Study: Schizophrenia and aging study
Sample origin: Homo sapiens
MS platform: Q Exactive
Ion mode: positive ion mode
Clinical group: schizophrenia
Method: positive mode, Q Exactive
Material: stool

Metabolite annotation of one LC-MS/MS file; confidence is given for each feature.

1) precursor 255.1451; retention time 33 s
> 20 %: 238.118 [C11H16N3O3+ (loss of NH3)],195.113 [C10H15N2O2+ (loss of CH4N2O)]
≤ 20 %: 239.122,70.065 [C4H8N+ (loss of C7H11N3O3)],196.117,192.066,167.118 [C9H15N2O+ (loss of C2H4N2O2)],238.071,210.113,164.071,125.071,194.129,140.071
Identity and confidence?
Likely formula C11H18N4O3 ([M+H]+, ion C11H19N4O3+). Estimated probability 0.77.
Ranked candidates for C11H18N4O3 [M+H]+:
  NC(=O)NCCCC1NC(=O)C2CCCN2C1=O (in silico): 0.22
  something else: 0.78

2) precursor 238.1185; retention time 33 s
> 20 %: 195.113 [C10H15N2O2+ (loss of HNCO)],70.065 [C4H8N+ (loss of C7H8N2O3)]
≤ 20 %: 167.118 [C9H15N2O+ (loss of C2HNO2)],238.119 [C11H16N3O3+ (precursor)],196.117,125.071 [C6H9N2O+ (loss of C5H7NO2)],98.060 [C5H8NO+ (loss of C6H8N2O2)],192.066,113.071,220.097,174.055,89.060,97.028,101.060,222.113
Annotation?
Composition C11H16N3O3+; not identified further. Estimated probability 0.91.

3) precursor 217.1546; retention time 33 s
> 20 %: 126.091 [C7H12NO+ (loss of C3H9NO2)],84.081 [C5H10N+ (loss of C5H11NO3)],125.108 [C7H13N2+ (loss of C3H8O3)],140.107 [C8H14NO+ (loss of C2H7NO2)],199.144 [C10H19N2O2+ (loss of H2O)],143.118 [C7H15N2O+ (loss of C3H6O2)],60.045 [C2H6NO+ (loss of C8H15NO2)],141.018,132.102 [C6H14NO2+ (loss of C4H7NO)],139.123 [C8H15N2+ (loss of C2H6O3)],142.123 [C8H16NO+ (loss of C2H5NO2)],86.096 [C5H12N+ (loss of C5H9NO3)]
≤ 20 %: 157.134 [C8H17N2O+ (loss of C2H4O2)],173.129 [C8H17N2O2+ (loss of C2H4O)],86.060 [C4H8NO+ (loss of C6H13NO2)],128.071 [C6H10NO2+ (loss of C4H11NO)],127.095,118.086 [C5H12NO2+ (loss of C5H9NO)]
Identity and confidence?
Likely formula C10H20N2O3 ([M+H]+, ion C10H21N2O3+). Likely class: Carboxylic acids and derivatives. Estimated probability 0.84.

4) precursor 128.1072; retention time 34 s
> 20 %: 86.096 [C5H12N+ (loss of C2H2O)],128.107 [C7H14NO+ (precursor)],69.070 [C5H9+ (loss of C2H5NO)],100.024,84.081 [C5H10N+ (loss of C2H4O)],105.003,84.044 [C4H6NO+ (loss of C3H8)],97.008,86.993,60.045 [C2H6NO+ (loss of C5H8)],72.045 [C3H6NO+ (loss of C4H8)],82.014,118.035
≤ 20 %: 68.982,110.009,88.953,71.049 [C4H7O+ (loss of C3H7N)],82.065 [C5H8N+ (loss of C2H6O)]
Identity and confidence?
Composition C7H14NO+; not identified further. Estimated probability 0.99.

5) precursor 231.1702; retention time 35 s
> 20 %: 129.102 [C6H13N2O+ (loss of C5H10O2)],84.081 [C5H10N+ (loss of C6H13NO3)],130.087 [C6H12NO2+ (loss of C5H11NO)],74.060 [C3H8NO+ (loss of C8H15NO2)],231.170 [C11H23N2O3+ (precursor)],147.113 [C6H15N2O2+ (loss of C5H8O)],185.092
≤ 20 %: 57.070 [C4H9+ (loss of C7H14N2O3)],132.102 [C6H14NO2+ (loss of C5H9NO)],86.096 [C5H12N+ (loss of C6H11NO3)],85.065 [C5H9O+ (loss of C6H14N2O2)],168.138 [C10H18NO+ (loss of CH5NO2)],187.144 [C9H19N2O2+ (loss of C2H4O)],130.106,115.050 [C4H7N2O2+ (loss of C7H16O)],214.086,112.076 [C6H10NO+ (loss of C5H13NO2)],71.049 [C4H7O+ (loss of C7H16N2O2)]
Which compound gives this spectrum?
Likely formula C11H22N2O3 ([M+H]+, ion C11H23N2O3+). Likely class: Carboxylic acids and derivatives. Estimated probability 0.97.
Ranked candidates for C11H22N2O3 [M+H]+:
  6-amino-2-(3-methylbutanoylamino)hexanoic acid, CC(C)CC(=O)NC(CCCCN)C(=O)O: 0.11
  something else: 0.89

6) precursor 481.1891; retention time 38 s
> 20 %: 481.189 [C18H34NaO13+ (precursor)],261.094 [C9H18NaO7+]
≤ 20 %: 262.098,201.074,243.084
What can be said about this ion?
Likely formula C18H34O13 ([M+Na]+, ion C18H34NaO13+). Estimated probability 0.94.

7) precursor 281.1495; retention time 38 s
> 20 %: 281.149 [C14H21N2O4+ (precursor)],136.076 [C8H10NO+ (loss of C6H11NO3)]
≤ 20 %: 235.144 [C13H19N2O2+ (loss of CH2O2)],72.081 [C4H10N+],137.079,116.071 [C5H10NO2+ (loss of C9H11NO2)],123.079,134.060 [C8H8NO+ (loss of C6H13NO3)],60.081 [C3H10N+],264.123 [C14H18NO4+ (loss of NH3)],86.096 [C5H12N+ (loss of C9H9NO4)],87.044 [C4H7O2+ (loss of C10H14N2O2)],101.060 [C5H9O2+ (loss of C9H12N2O2)],97.028 [C5H5O2+ (loss of C9H16N2O2)],195.113 [C10H15N2O2+ (loss of C4H6O2)],182.118 [C10H16NO2+ (loss of C4H5NO2)],117.074,176.071 [C10H10NO2+ (loss of C4H11NO2)]
Which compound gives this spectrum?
Composition C14H21N2O4+; not identified further. Likely class: Carboxylic acids and derivatives. Estimated probability 1.00.
Ranked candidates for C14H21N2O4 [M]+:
  C[N+](C)(C)CC(=O)NC(Cc1ccc(O)cc1)C(=O)O: 0.30
  something else: 0.70

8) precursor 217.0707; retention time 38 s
> 20 %: 181.050 [C9H9O4+ (loss of 2 H2O)],199.060 [C9H11O5+ (loss of H2O)],127.039 [C6H7O3+ (loss of C3H6O3)],141.018 [C6H5O4+ (loss of C3H8O2)],217.071 [C9H13O6+ (precursor)]
≤ 20 %: 145.050 [C6H9O4+ (loss of C3H4O2)],182.053,129.103,158.081,200.064,159.029 [C6H7O5+ (loss of C3H6O)],81.034,171.113,153.054,83.049,173.128,100.076,169.050
Identity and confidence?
Likely formula C9H12O6 ([M+H]+, ion C9H13O6+). Estimated probability 0.89.
Ranked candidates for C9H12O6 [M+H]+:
  CC1(C)OC2=C(O1)C(C(O)CO)OC2=O: 0.08
  O=C1OC(C(O)CO)C2=C1OCCCO2: 0.04
  something else: 0.88

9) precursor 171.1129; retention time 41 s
> 20 %: 129.102 [C6H13N2O+ (loss of C2H2O)],84.081 [C5H10N+ (loss of C3H5NO2)]
≤ 20 %: 148.977,100.112 [C6H14N+ (loss of C2HNO2)],130.967,154.086 [C8H12NO2+ (loss of NH3)],171.113 [C8H15N2O2+ (precursor)],153.102 [C8H13N2O+ (loss of H2O)],130.106,57.034 [C3H5O+ (loss of C5H10N2O)],86.096 [C5H12N+ (loss of C3H3NO2)],124.076 [C7H10NO+ (loss of CH5NO)],125.060 [C7H9O2+ (loss of CH6N2)],112.076 [C6H10NO+ (loss of C2H5NO)],89.071,126.092,107.950,149.961
What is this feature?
Composition C8H15N2O2+; not identified further. Estimated probability 1.00.

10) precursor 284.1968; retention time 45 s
> 20 %: 266.186 [C14H24N3O2+ (loss of H2O)],284.197 [C14H26N3O3+ (precursor)],142.098 [C6H12N3O+ (loss of C8H14O2)],124.087 [C6H10N3+ (loss of C8H16O3)],125.071 [C6H9N2O+ (loss of C8H17NO2)],81.045 [C4H5N2+],107.060 [C6H7N2+ (loss of C8H19NO3)]
≤ 20 %: 267.190,248.176 [C14H22N3O+ (loss of 2 H2O)],84.081 [C5H10N+],265.154,95.060 [C5H7N2+ (loss of C9H19NO3)],70.065 [C4H8N+],97.029 [C5H5O2+ (loss of C9H21N3O)],188.071,91.888,266.157,195.113
Which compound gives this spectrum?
Likely formula C14H25N3O3 ([M+H]+, ion C14H26N3O3+). Estimated probability 0.95.
Ranked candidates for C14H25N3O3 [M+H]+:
  CCCCCC(O)CC(=O)NC(CO)Cc1cnc[nH]1 (in silico): 0.07
  CCC(O)CCCCC(=O)NC(CO)Cc1cnc[nH]1 (in silico): 0.03
  O=C(CCCCCCCO)NC(CO)Cc1cnc[nH]1 (in silico): 0.03
  something else: 0.87

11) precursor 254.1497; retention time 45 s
> 20 %: 195.113 [C10H15N2O2+ (loss of C2H5NO)],175.123 [C11H15N2+ (loss of CH5NO3)],254.150 [C12H20N3O3+ (precursor)],148.112 [C10H14N+ (loss of C2H6N2O3)]
≤ 20 %: 196.117,194.129 [C10H16N3O+ (loss of C2H4O2)],212.139 [C10H18N3O2+ (loss of C2H2O)],158.096 [C11H12N+ (loss of CH8N2O3)],237.123 [C12H17N2O3+ (loss of NH3)],84.081 [C5H10N+ (loss of C7H10N2O3)],167.118 [C9H15N2O+ (loss of C3H5NO2)],219.113 [C12H15N2O2+ (loss of H2O + NH3)],176.127,70.065,94.065,176.107,149.115
Identity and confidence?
Tentative composition C12H20N3O3+. Estimated probability 0.72.

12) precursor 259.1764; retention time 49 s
> 20 %: 259.176 [C11H23N4O3+ (precursor)],158.092 [C6H12N3O2+ (loss of C5H11NO)],74.097 [C4H12N+ (loss of C7H11N3O3)],175.119 [C6H15N4O2+ (loss of C5H8O)]
≤ 20 %: 242.150 [C11H20N3O3+ (loss of NH3)],200.128 [C10H18NO3+ (loss of CH5N3)],115.087 [C5H11N2O+ (loss of C6H12N2O2)],70.065 [C4H8N+ (loss of C7H15N3O3)],116.071 [C5H10NO2+ (loss of C6H13N3O)],84.081 [C5H10N+ (loss of C6H13N3O3)],175.144 [C8H19N2O2+ (loss of C3H4N2O)],112.087 [C5H10N3+ (loss of C6H13NO3)],199.144 [C10H19N2O2+ (loss of CH4N2O)],60.056,130.086 [C6H12NO2+ (loss of C5H11N3O)],86.096 [C5H12N+ (loss of C6H11N3O3)],114.103 [C5H12N3+ (loss of C6H11NO3)],101.071 [C4H9N2O+ (loss of C7H14N2O2)]
Identity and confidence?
Likely formula C11H22N4O3 ([M+H]+, ion C11H23N4O3+). Likely class: Carboxylic acids and derivatives. Estimated probability 0.89.

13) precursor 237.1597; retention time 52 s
> 20 %: 237.160 [C13H21N2O2+ (precursor)],137.108 [C8H13N2+ (loss of C5H8O2)],101.060 [C5H9O2+ (loss of C8H12N2)],175.123 [C11H15N2+ (loss of C2H6O2)],148.112 [C10H14N+ (loss of C3H7NO2)],192.066,55.055 [C4H7+ (loss of C9H14N2O2)],193.134 [C11H17N2O+ (loss of C2H4O)],220.133 [C13H18NO2+ (loss of NH3)]
≤ 20 %: 197.067,143.070,158.096 [C11H12N+ (loss of C2H9NO2)],121.065 [C8H9O+ (loss of C5H12N2O)],83.049 [C5H7O+ (loss of C8H14N2O)],72.081 [C4H10N+ (loss of C9H11NO2)],90.977,176.126,213.923
Annotation?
Tentative composition C13H21N2O2+. Estimated probability 0.75.

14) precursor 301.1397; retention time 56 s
> 20 %: 283.129 [C13H19N2O5+ (loss of H2O)],211.108 [C10H15N2O3+ (loss of C3H6O3)],269.113 [C12H17N2O5+ (loss of CH4O)],86.096 [C5H12N+],140.071 [C7H10NO2+ (loss of C6H11NO4)]
≤ 20 %: 223.108 [C11H15N2O3+ (loss of C2H6O3)],270.076,257.102 [C12H17O6+ (loss of CH4N2)],84.081 [C5H10N+],284.133,72.081 [C4H10N+],142.087 [C7H12NO2+ (loss of C6H9NO4)],185.165 [C10H21N2O+ (loss of C3O5)],102.091 [C5H12NO+ (loss of C8H9NO5)],81.034 [C5H5O+],128.071 [C6H10NO2+ (loss of C7H11NO4)],197.092 [C9H13N2O3+ (loss of C4H8O3)],89.060 [C4H9O2+]
Best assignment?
Likely formula C13H20N2O6 ([M+H]+, ion C13H21N2O6+). Estimated probability 0.76.

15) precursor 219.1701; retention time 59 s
> 20 %: 100.076 [C5H10NO+ (loss of C5H13NO2)]
≤ 20 %: 174.113 [C8H16NO3+ (loss of C2H7N)],90.977,101.079,175.116,85.028
Identity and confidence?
Composition C10H23N2O3+; not identified further. Estimated probability 0.99.

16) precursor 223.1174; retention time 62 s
> 20 %: 119.034 [C4H7O4+ (loss of C5H12O2)],147.065 [C6H11O4+ (loss of C3H8O2)]
≤ 20 %: 200.973,134.060,155.975,124.076,91.039 [C3H7O3+ (loss of C6H12O3)],177.957,101.023 [C4H5O3+ (loss of C5H14O3)],131.071 [C6H11O3+ (loss of C3H8O3)],113.964,159.969,61.029 [C2H5O2+ (loss of C7H14O4)],101.060 [C5H9O2+ (loss of C4H10O4)],73.029 [C3H5O2+ (loss of C6H14O4)],137.964,120.037,156.983
What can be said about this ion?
Likely formula C9H18O6 ([M+H]+, ion C9H19O6+). Estimated probability 0.93.

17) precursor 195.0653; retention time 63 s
> 20 %: 121.029 [C7H5O2+ (loss of C3H6O2)],195.066 [C10H11O4+ (precursor)],137.060 [C8H9O2+ (loss of C2H2O2)],89.060,177.055 [C10H9O3+ (loss of H2O)],153.055 [C8H9O3+ (loss of C2H2O)],136.076,149.060 [C9H9O2+ (loss of CH2O2)],172.978,154.086,149.962
≤ 20 %: 151.087,135.044 [C8H7O2+ (loss of C2H4O2)],126.972,178.086,125.060 [C7H9O2+ (loss of C3H2O2)],131.951,167.070 [C9H11O3+ (loss of CO)]
Annotation?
Likely formula C10H10O4 ([M+H]+, ion C10H11O4+). Estimated probability 0.95.

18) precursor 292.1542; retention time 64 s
> 20 %: 292.154 [C16H22NO4+ (precursor)],70.065 [C4H8N+]
≤ 20 %: 274.143 [C16H20NO3+ (loss of H2O)],183.081 [C13H11O+ (loss of C3H11NO3)],96.044 [C5H6NO+ (loss of C11H16O3)],130.087 [C6H12NO2+ (loss of C10H10O2)],84.081 [C5H10N+],179.070 [C10H11O3+ (loss of C6H11NO)],167.081,114.055 [C5H8NO2+ (loss of C11H14O2)],96.081 [C6H10N+ (loss of C10H12O4)],215.106 [C14H15O2+ (loss of C2H7NO2)],112.087,151.039 [C8H7O3+ (loss of C8H15NO)],120.081 [C8H10N+ (loss of C8H12O4)],72.045 [C3H6NO+],236.056,159.961
What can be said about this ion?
Composition C16H22NO4+; not identified further. Estimated probability 0.99.
Ranked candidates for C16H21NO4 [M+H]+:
  COc1cc(C(=O)OC2CC3CCC(C2)N3C)ccc1O: 0.19
  something else: 0.81

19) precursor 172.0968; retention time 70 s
> 20 %: 100.112 [C6H14N+ (loss of C2O3)],148.977,130.967,154.086 [C8H12NO2+ (loss of H2O)],150.014,107.950,89.940,86.096 [C5H12N+ (loss of C3H2O3)],84.081 [C5H10N+ (loss of C3H4O3)],114.091 [C6H12NO+ (loss of C2H2O2)],172.097 [C8H14NO3+ (precursor)],70.065 [C4H8N+ (loss of C4H6O3)],149.940,149.961,126.092 [C7H12NO+ (loss of CH2O2)]
≤ 20 %: 100.076 [C5H10NO+ (loss of C3H4O2)],125.961,89.071
Which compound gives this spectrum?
Likely formula C8H13NO3 ([M+H]+, ion C8H14NO3+). Estimated probability 0.90.

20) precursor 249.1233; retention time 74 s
> 20 %: 232.097 [C13H14NO3+ (loss of NH3)],158.096 [C11H12N+ (loss of C2H5NO3)],214.086 [C13H12NO2+ (loss of H2O + NH3)],231.113 [C13H15N2O2+ (loss of H2O)],172.076 [C11H10NO+ (loss of C2H7NO2)],144.081 [C10H10N+ (loss of C3H7NO3)],86.096 [C5H12N+ (loss of C8H5NO3)],249.123 [C13H17N2O3+ (precursor)],128.107 [C7H14NO+ (loss of C6H3NO2)]
≤ 20 %: 122.097 [C8H12N+ (loss of C5H5NO3)],233.100,168.081 [C12H10N+ (loss of CH7NO3)],188.071 [C11H10NO2+ (loss of C2H7NO)],130.065 [C9H8N+ (loss of C4H9NO3)],215.089,196.076 [C13H10NO+ (loss of 2 H2O + NH3)],72.045 [C3H6NO+ (loss of C10H11NO2)],146.060 [C9H8NO+ (loss of C4H9NO2)]
What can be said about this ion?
Likely formula C13H16N2O3 ([M+H]+, ion C13H17N2O3+). Estimated probability 0.78.
Ranked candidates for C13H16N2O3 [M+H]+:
  2-amino-3-[2-(2-hydroxyethyl)-1H-indol-3-yl]propanoic acid, NC(Cc1c(CCO)[nH]c2ccccc12)C(=O)O: 0.19
  NC(CC12OCCC1Nc1ccccc12)C(=O)O: 0.03
  NC(CC12CCOC1Nc1ccccc12)C(=O)O: 0.03
  something else: 0.75

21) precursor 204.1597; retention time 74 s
> 20 %: 158.154 [C9H20NO+ (loss of CH2O2)],109.065 [C7H9O+ (loss of C3H13NO2)],188.071,169.086,140.144 [C9H18N+ (loss of CH2O2 + H2O)]
≤ 20 %: 128.951,163.940,90.977,204.160 [C10H22NO3+ (precursor)],146.060,138.055,81.070 [C6H9+ (loss of C4H13NO3)],159.157,129.055,123.080 [C8H11O+ (loss of C2H11NO2)],116.053,176.972,126.055
What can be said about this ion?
Likely formula C10H21NO3 ([M+H]+, ion C10H22NO3+). Likely class: Carboxylic acids and derivatives. Estimated probability 0.92.
Ranked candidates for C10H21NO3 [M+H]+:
  NC(CCCCCCCCO)C(=O)O (in silico): 0.16
  2-amino-3-hydroxydecanoic acid, CCCCCCCC(O)C(N)C(=O)O: 0.05
  something else: 0.79

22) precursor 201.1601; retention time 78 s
> 20 %: 145.134 [C7H17N2O+ (loss of C3H4O)],86.096 [C5H12N+ (loss of C5H9NO2)],128.107 [C7H14NO+ (loss of C3H7NO)],131.974,113.964,201.160 [C10H21N2O2+ (precursor)],159.149 [C8H19N2O+ (loss of C2H2O)],142.123 [C8H16NO+ (loss of C2H5NO)]
≤ 20 %: 159.969,125.060,184.006,142.086 [C7H12NO2+ (loss of C3H9N)],149.985,90.948,97.028 [C5H5O2+ (loss of C5H16N2)],72.937,132.970,115.980
Best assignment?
Likely formula C10H20N2O2 ([M+H]+, ion C10H21N2O2+). Likely class: Carboxylic acids and derivatives. Estimated probability 0.92.
Ranked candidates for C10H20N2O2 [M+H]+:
  CCC(=O)NCCCCCNC(C)=O (in silico): 0.15
  something else: 0.85

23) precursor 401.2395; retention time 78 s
> 20 %: 187.108 [C8H15N2O3+],70.065 [C4H8N+],187.144 [C9H19N2O2+]
≤ 20 %: 188.111,101.071 [C4H9N2O+],86.096 [C5H12N+],215.139,119.106,107.001,118.876,167.068,62.088
Annotation?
Likely formula C18H32N4O6 ([M+H]+, ion C18H33N4O6+). Likely class: Polypeptides. Estimated probability 0.99.
Ranked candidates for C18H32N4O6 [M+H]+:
  CCC(C)C(NC(=O)C(N)C(C)O)C(=O)N1CCCC1C(=O)NC(C)C(=O)O (in silico): 0.08
  CC(C)CC(NC(=O)C(N)C(C)O)C(=O)N1CCCC1C(=O)NC(C)C(=O)O (in silico): 0.06
  something else: 0.86

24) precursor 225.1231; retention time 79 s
> 20 %: 161.107 [C10H13N2+ (loss of CH2O2 + H2O)],134.097 [C9H12N+ (loss of C2H5NO3)],149.060 [C9H9O2+ (loss of C2H8N2O)],90.977,151.039 [C8H7O3+ (loss of C3H10N2)],184.006,225.123 [C11H17N2O3+ (precursor)],197.129 [C10H17N2O2+ (loss of CO)],191.070,163.075 [C10H11O2+ (loss of CH6N2O)]
≤ 20 %: 123.044 [C7H7O2+ (loss of C4H10N2O)],179.000,202.016,113.964,162.111,136.076 [C8H10NO+ (loss of C3H7NO2)],151.087 [C8H11N2O+ (loss of C3H6O2)],84.081 [C5H10N+ (loss of C6H7NO3)]
What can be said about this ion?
Composition C11H17N2O3+; not identified further. Estimated probability 0.97.

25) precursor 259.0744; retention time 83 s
> 20 %: 142.032 [C6H8NOS+ (loss of C4H7NO3)],241.064 [C10H13N2O3S+ (loss of H2O)]
≤ 20 %: 170.027 [C7H8NO2S+ (loss of C3H7NO2)],259.076 [C10H15N2O4S+ (precursor)],237.908,86.096 [C5H12N+ (loss of C5H3NO4S)],137.060 [C8H9O2+ (loss of C2H6N2O2S)],111.044 [C6H7O2+ (loss of C4H8N2O2S)],80.050,114.038,143.036,81.034,97.932,155.056,67.896,199.054,144.028,136.947
Identity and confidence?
Likely formula C10H14N2O4S ([M+H]+, ion C10H15N2O4S+). Likely class: Carboxylic acids and derivatives. Estimated probability 0.95.

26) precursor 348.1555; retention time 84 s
> 20 %: 84.081 [C5H10N+],302.150 [C16H20N3O3+ (loss of CH2O2)],348.157 [C17H22N3O5+ (precursor)]
≤ 20 %: 303.154,198.035,146.048,100.872,209.051,80.058,62.047
Best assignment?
Tentative composition C17H22N3O5+. Estimated probability 0.51.

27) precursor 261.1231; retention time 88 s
> 20 %: 261.123 [C14H17N2O3+ (precursor)],70.065 [C4H8N+ (loss of C10H9NO3)],136.076 [C8H10NO+ (loss of C6H7NO2)]
≤ 20 %: 107.049 [C7H7O+ (loss of C7H10N2O2)],239.023,233.128 [C13H17N2O2+ (loss of CO)],155.081 [C7H11N2O2+ (loss of C7H6O)],188.093,104.053,152.071,116.053,102.912,151.982,91.887,113.948,79.890,113.071 [C5H9N2O+ (loss of C9H8O2)],56.050
Annotation?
C14H16N2O3, [M+H]+: cyclo(tyrosyl-prolyl) or an isomer (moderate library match). O=C1C(Cc2ccc(O)cc2)N=C(O)C2CCCN12. Compound class: Organic acids and derivatives > Carboxylic acids and derivatives.

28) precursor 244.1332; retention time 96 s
> 20 %: 244.133 [C15H18NO2+ (precursor)],86.096 [C5H12N+ (loss of C10H6O2)]
≤ 20 %: 229.110 [C14H15NO2+•],102.091 [C5H12NO+ (loss of C10H6O)],149.108,123.117 [C9H15+ (loss of C6H3NO2)],230.113,84.081 [C5H10N+ (loss of C10H8O2)],69.070 [C5H9+ (loss of C10H9NO2)],85.028 [C4H5O2+ (loss of C11H13N)],129.102,132.102,214.087 [C13H12NO2+ (loss of C2H6)],227.212,137.060,210.186,221.931,98.060
Which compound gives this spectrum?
Composition C15H18NO2+; not identified further. Estimated probability 0.99.
Ranked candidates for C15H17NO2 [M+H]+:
  4-methoxy-N-(4-methoxyphenyl)-N-methylaniline, COc1ccc(N(C)c2ccc(OC)cc2)cc1: 0.10
  5,8-dimethoxy-1,2,3,4-tetrahydroacridine, COc1ccc(OC)c2nc3c(cc12)CCCC3: 0.08
  something else: 0.82

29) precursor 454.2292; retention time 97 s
> 20 %: 213.124 [C10H17N2O3+],70.065 [C4H8N+],116.071 [C5H10NO2+],101.071 [C4H9N2O+]
≤ 20 %: 114.055 [C5H8NO2+],214.127,84.044 [C4H6NO+],248.287,86.060 [C4H8NO+],376.653,209.092 [C10H13N2O3+],124.897,83.953,65.034,51.976
Which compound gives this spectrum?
Likely formula C20H31N5O7 ([M+H]+, ion C20H32N5O7+). Likely class: Polypeptides. Estimated probability 0.97.
Ranked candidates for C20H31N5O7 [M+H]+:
  CC(=O)NC(C)C(=O)NC(CCC(N)=O)C(=O)N1CCCC1C(=O)N1CCCC1C(=O)O (in silico): 0.22
  something else: 0.78
